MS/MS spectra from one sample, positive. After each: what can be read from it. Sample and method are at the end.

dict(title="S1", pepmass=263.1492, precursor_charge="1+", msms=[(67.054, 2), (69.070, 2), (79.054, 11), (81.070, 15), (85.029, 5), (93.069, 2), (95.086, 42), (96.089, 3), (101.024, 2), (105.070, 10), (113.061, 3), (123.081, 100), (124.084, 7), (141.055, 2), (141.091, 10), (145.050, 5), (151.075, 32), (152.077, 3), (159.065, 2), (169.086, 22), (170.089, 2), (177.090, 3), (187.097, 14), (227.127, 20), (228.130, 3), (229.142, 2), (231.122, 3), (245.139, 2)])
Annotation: Main product ions: 227.127 C12H19O4+, 169.086 C9H13O3+, 151.075 C9H11O2+, 123.081 C8H11O+, 95.086 C7H11+, 81.070 C6H9+. C12H23O6+; most likely C12H22O6 as [M+H]+. No structure assigned. (p = 0.97). tR 234 s. Collision energy 20.

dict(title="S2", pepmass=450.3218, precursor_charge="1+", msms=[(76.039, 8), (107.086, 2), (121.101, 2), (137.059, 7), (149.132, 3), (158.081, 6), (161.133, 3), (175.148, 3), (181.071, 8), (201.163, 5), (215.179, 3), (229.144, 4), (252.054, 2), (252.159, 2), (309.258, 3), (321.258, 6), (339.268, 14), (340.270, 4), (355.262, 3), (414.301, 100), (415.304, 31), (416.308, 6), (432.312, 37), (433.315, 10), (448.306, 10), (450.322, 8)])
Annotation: Fragments: 432.312 C26H42NO4+, 414.301 C26H40NO3+, 339.268 C24H35O+, 321.258 C24H33+, 201.163 C15H21+, 158.081 C7H12NO3+. [M+H]+ of C26H43NO5. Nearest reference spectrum Glycoursodeoxycholic acid, CC(CCC(=O)NCC(=O)O)C1CCC2C3C(O)CC4CC(O)CCC4(C)C3CCC12C; the fit is partial, so an isomer is as likely. Ambiguous: Glycohyodeoxycholic acid (CC(CCC(=O)NCC(=O)O)C1CCC2C3CC(O)C4CC(O)CCC4(C)C3CCC12C) fits too. Class: Steroids and steroid derivatives. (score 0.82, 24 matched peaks). tR 235 s. Collision energy 20.

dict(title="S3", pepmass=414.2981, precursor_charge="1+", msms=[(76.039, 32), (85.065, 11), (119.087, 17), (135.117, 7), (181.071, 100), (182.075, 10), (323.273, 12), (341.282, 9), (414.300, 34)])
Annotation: Composition C26H40NO3+; not identified further. Another ion of the same compound would help confirm this. (p = 0.94). tR 236 s. Collision energy 20.

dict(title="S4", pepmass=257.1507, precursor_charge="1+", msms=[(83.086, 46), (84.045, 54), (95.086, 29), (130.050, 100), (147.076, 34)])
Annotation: Peaks explained: 130.050 C5H8NO3+, 84.045 C4H6NO+. C12H21N2O4+; most likely C12H20N2O4 as [M+H]+. No structure assigned. Likely class: Carboxylic acids and derivatives. (p = 0.94). tR 238 s. Collision energy 20.

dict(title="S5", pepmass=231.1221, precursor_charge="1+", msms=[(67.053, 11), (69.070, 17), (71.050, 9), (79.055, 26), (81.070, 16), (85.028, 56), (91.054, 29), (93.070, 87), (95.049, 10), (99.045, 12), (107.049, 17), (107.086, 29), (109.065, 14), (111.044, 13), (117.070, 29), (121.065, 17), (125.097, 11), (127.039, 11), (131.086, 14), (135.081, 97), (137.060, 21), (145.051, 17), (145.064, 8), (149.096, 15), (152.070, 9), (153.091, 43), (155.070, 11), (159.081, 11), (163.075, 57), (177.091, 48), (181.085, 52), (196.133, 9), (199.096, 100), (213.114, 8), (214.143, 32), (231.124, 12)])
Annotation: Composition C11H19O5+; not identified further. Another ion of the same compound would help confirm this. (p = 0.97). tR 238 s. Collision energy 20.

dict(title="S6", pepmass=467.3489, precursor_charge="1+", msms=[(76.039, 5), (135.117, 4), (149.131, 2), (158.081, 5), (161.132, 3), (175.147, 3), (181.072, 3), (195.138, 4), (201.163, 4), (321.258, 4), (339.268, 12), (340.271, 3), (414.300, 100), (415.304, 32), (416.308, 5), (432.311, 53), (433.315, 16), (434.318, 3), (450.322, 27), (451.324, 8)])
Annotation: Peaks explained: 450.322 C26H44NO5+, 432.311 C26H42NO4+, 414.300 C26H40NO3+, 201.163 C15H21+, 158.081 C7H12NO3+, 76.039 C2H6NO2+. Formula C26H43NO5, ion [M+NH4]+. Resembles Glycoursodeoxycholic acid (CC(CCC(=O)NCC(=O)O)C1CCC2C3C(O)CC4CC(O)CCC4(C)C3CCC12C) but not peak for peak; possibly an isomer. Compound class: Lipids and lipid-like molecules > Steroids and steroid derivatives. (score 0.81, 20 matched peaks). tR 239 s. Collision energy 20.

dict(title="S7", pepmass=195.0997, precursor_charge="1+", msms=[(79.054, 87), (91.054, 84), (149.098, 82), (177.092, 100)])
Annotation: Peaks explained: 177.092 C11H13O2+, 149.098 C10H13O+, 91.054 C7H7+, 79.054 C6H7+. Composition C11H15O3+; not identified further. (p = 0.97). tR 240 s. Collision energy 20.

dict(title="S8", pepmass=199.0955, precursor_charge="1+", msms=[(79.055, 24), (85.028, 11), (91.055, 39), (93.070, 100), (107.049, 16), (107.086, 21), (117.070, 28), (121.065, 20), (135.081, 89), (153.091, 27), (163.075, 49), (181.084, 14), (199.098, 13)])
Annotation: Composition C10H15O4+; not identified further. (p = 1.00) Possibly an in-source product of S5. tR 241 s. Collision energy 20.

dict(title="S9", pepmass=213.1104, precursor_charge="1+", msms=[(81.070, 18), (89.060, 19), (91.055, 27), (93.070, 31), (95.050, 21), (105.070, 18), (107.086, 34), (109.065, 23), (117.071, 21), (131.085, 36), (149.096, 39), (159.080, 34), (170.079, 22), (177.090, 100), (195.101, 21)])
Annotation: Peaks explained: 177.090 C11H13O2+, 159.080 C11H11O+, 149.096 C10H13O+, 131.085 C10H11+. Composition C11H17O4+; not identified further. (p = 1.00). tR 244 s. Collision energy 20.

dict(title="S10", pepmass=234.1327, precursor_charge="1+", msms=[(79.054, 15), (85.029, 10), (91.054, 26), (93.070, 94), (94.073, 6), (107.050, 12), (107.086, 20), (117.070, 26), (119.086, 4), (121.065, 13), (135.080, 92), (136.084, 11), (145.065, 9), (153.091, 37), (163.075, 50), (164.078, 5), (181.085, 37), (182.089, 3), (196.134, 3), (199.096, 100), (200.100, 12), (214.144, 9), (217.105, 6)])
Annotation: Fragment formulas: 199.096 C10H15O4+, 93.070 C7H9+. C10H20NO5+; most likely C10H16O5 as [M+NH4]+. No structure assigned. (p = 0.98). tR 245 s. Collision energy 20.

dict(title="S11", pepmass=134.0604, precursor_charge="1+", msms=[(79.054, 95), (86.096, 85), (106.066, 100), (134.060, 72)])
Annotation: Composition C8H8NO+; not identified further. (p = 1.00). tR 246 s. Collision energy 20.
Candidates, with the chance of each: 2-Amino-3-methylbenzoic acid, Cc1cccc(C(=O)O)c1N as [M+H-H2O]+, p=0.10; 2,3-dihydroindol-7-one, O=C1C=CC=C2CCN=C12 as [M+H]+, p=0.05; 2-Oxindole, O=C1Cc2ccccc2N1 as [M+H]+, p=0.05; 2-hydroxycyclohepta-1,3,6-triene-1-carbonitrile, N#CC1=C(O)C=CCC=C1 as [M+H]+, p=0.05; 1,5-dihydrocyclopenta[b]pyridin-4-one, O=c1cc[nH]c2c1CC=C2 as [M+H]+, p=0.05; none of these, p=0.70

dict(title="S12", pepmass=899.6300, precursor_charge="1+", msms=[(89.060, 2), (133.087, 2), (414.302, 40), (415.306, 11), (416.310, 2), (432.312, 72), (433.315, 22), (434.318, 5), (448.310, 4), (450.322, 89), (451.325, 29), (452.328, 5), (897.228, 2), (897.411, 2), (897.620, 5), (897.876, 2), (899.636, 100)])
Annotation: Peaks explained: 450.322 C26H44NO5+, 432.312 C26H42NO4+, 414.302 C26H40NO3+. Ion formula probably C52H87N2O10+. (p = 0.66). tR 250 s. Collision energy 20.

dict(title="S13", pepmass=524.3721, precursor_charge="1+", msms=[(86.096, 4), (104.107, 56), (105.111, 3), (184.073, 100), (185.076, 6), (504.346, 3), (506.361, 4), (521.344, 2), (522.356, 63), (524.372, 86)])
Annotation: Main product ions: 184.073 C5H15NO4P+, 104.107 C5H14NO+. [M+H]+ of LPC 18:0, C26H54NO7P (rule-based lipid annotation). The spectrum gives chain length, not branching or attachment site. tR 262 s. Collision energy 20.

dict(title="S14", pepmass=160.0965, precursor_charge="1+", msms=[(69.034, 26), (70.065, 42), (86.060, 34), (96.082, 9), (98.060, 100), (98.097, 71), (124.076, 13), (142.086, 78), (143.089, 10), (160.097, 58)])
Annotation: Main product ions: 142.086 C7H12NO2+, 98.060 C5H8NO+. C7H14NO3+; most likely C7H13NO3 as [M+H]+. No structure assigned. (p = 0.95). tR 263 s. Collision energy 20.
Candidates for C7H13NO3 [M+H]+, with the chance of each: 1-(2,3-dihydroxypropyl)pyrrolidin-2-one, O=C1CCCN1CC(O)CO (in silico), p=0.11; O=C(O)CC(O)C1CCCN1 (in silico), p=0.05; C2:0 N-Acyl 5-aminovaleric acid, CC(=O)NCCCCC(=O)O, p=0.03; none of these, p=0.81

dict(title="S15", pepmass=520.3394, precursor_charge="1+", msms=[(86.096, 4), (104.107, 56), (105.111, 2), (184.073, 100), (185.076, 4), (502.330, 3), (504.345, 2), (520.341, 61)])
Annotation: Fragment formulas: 184.073 C5H15NO4P+, 104.107 C5H14NO+. [M+H]+ of LPC 18:2, C26H50NO7P (rule-based lipid annotation). The chain is known only by its carbons and double bonds. tR 265 s. Collision energy 20.

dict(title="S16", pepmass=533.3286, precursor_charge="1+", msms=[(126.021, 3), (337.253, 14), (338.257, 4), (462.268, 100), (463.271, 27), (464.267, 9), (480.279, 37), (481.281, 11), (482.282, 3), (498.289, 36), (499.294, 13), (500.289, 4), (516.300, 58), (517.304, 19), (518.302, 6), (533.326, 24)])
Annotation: Losses: H3N (ammonia) to 516.300. [M+NH4]+ of C26H45NO7S. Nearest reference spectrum Taurocholic acid, CC(CCC(O)=NCCS(=O)(=O)O)C1CCC2C3C(O)CC4CC(O)CCC4(C)C3CC(O)C12C; the fit is partial, so an isomer is as likely. Compound class: Lipids and lipid-like molecules > Steroids and steroid derivatives. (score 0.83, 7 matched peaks). tR 268 s. Collision energy 20.

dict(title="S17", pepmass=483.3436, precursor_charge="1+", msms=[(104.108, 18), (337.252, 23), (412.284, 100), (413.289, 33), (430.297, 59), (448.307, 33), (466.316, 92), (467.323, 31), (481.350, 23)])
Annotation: Fragment formulas: 466.316 C26H44NO6+, 448.307 C26H42NO5+, 430.297 C26H40NO4+, 412.284 C26H38NO3+, 104.108 C5H14NO+. [M+NH4]+ of C26H43NO6: glycocholic acid, CC(CCC(=O)NCC(=O)O)C1CCC2C3C(O)CC4CC(O)CCC4(C)C3CC(O)C12C, or an isomer much like it. Likely class: Steroids and steroid derivatives. (p = 0.97). tR 268 s. Collision energy 20.
Candidates for C26H43NO6 [M+NH4]+, with the chance of each: glycocholic acid, CC(CCC(=O)NCC(=O)O)C1CCC2C3C(O)CC4CC(O)CCC4(C)C3CC(O)C12C, p=0.17; CC(CCC(=O)NCC(=O)O)C1CCC2C3(O)CCC4CC(O)CCC4(C)C3CC(O)C12C, p=0.15; glycohyocholic acid, CC(CCC(=O)NCC(=O)O)C1CCC2C3C(O)C(O)C4CC(O)CCC4(C)C3CCC12C, p=0.13; CC(CCC(=O)NCC(=O)O)C1CCC2C3CC(O)C4CC(O)CCC4(C)C3CC(O)C12C, p=0.12; none of these, p=0.43

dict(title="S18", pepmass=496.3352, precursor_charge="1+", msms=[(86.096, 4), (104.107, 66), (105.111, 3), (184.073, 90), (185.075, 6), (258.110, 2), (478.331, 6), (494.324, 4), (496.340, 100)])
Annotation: Fragments: 184.073 C5H15NO4P+, 104.107 C5H14NO+. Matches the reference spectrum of LPC 16:0: C24H51NO7P, ion [M]+. The spectrum gives chain length, not branching or attachment site. Belongs to lysophosphatidylcholine. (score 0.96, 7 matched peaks). tR 277 s. Collision energy 20.

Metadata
Organism or sample type: Homo sapiens
Instrument: Bruker Impact II QqTOF
Study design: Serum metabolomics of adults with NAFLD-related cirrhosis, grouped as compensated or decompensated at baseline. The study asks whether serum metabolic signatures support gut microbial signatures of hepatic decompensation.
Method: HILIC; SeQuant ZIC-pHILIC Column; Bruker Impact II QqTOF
Clinical group: compensated NAFLD-related cirrhosis
Material: serum
Sample metadata: chromatography: HILIC; SeQuant ZIC-pHILIC Column
Study: Cirrhosis-related metabolomics study
Repository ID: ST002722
